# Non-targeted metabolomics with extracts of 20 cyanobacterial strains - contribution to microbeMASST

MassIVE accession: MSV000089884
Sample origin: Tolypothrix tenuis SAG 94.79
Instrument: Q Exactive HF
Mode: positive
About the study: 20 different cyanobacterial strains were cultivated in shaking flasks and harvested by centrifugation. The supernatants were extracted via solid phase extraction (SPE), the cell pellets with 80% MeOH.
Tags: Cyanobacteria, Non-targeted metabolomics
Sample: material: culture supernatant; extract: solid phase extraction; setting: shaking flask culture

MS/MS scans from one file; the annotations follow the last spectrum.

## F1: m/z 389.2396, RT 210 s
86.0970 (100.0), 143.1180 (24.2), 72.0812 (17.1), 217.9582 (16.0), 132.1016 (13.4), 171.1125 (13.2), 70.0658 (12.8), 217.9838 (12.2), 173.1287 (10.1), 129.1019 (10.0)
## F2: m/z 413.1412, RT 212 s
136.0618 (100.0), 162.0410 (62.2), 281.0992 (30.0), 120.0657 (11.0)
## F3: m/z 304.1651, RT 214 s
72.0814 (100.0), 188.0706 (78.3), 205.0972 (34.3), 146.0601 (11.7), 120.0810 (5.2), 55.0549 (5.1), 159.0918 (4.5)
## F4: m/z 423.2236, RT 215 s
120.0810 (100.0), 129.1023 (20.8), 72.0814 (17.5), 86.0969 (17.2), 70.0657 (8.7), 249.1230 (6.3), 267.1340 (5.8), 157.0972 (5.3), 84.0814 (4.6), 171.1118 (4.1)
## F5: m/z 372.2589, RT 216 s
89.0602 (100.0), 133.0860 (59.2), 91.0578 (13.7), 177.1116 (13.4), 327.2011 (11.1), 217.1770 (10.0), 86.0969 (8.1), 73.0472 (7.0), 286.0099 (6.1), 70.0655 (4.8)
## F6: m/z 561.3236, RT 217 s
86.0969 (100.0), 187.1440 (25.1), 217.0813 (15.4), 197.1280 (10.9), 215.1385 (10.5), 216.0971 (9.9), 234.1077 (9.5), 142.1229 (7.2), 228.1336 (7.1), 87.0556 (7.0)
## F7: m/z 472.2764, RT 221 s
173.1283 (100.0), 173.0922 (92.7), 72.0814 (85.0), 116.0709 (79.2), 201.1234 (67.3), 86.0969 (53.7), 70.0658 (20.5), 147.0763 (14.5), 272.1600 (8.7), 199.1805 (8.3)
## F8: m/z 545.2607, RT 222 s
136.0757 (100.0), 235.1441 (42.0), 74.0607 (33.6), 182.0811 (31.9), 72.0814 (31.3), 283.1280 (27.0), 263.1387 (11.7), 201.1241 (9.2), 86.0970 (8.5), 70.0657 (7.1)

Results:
F1 (389.2396): C17H33N4O6+; most likely C17H32N4O6 as [M+H]+. No structure assigned. Class: Polypeptides.
F2 (413.1412): Level 2: N6-Threonylcarbamoyladenosine | C15H20N6O8 | [M+H]+ | CC(O)C(NC(=O)Nc1ncnc2c1ncn2C1OC(CO)C(O)C1O)C(=O)O
F3 (304.1651): Neutral formula C16H21N3O3 ([M+H]+); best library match Val-trp, SMILES [nH]1cc(CC(NC(=O)C(N)C(C)C)C(=O)O)c2ccccc12.
F4 (423.2236): C20H31N4O6+; most likely C20H30N4O6 as [M+H]+. No structure assigned. (p = 0.97)
F5 (372.2589): C16H38NO8+; most likely C16H34O8 as [M+NH4]+. No structure assigned.
Possible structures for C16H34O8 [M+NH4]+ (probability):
- CCOCCOCCOCCOCCOCCOCCOCCO 0.19
- CC(C)(C)OOCCOCCOCCOCCOCCOCCO (in silico) 0.09
- something else 0.72
F6 (561.3236): C24H45N6O9+; most likely C24H44N6O9 as [M+H]+. No structure assigned.
F7 (472.2764): C21H38N5O7+; most likely C21H37N5O7 as [M+H]+. No structure assigned.
Possible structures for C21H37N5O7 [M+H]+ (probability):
- CC(C)CC(NC(=O)C(N)CO)C(=O)NC(C(=O)NCC(=O)N1CCCC1C(=O)O)C(C)C (in silico) 0.12
- something else 0.88
F8 (545.2607): C27H37N4O8+; most likely C27H36N4O8 as [M+H]+. No structure assigned. Class: Carboxylic acids and derivatives. (p = 1.00).
Possible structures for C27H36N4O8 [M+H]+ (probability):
- CC(C)C(NC(=O)C(N)Cc1ccc(O)cc1)C(=O)NC(C(=O)NC(Cc1ccc(O)cc1)C(=O)O)C(C)O (in silico) 0.18
- something else 0.82
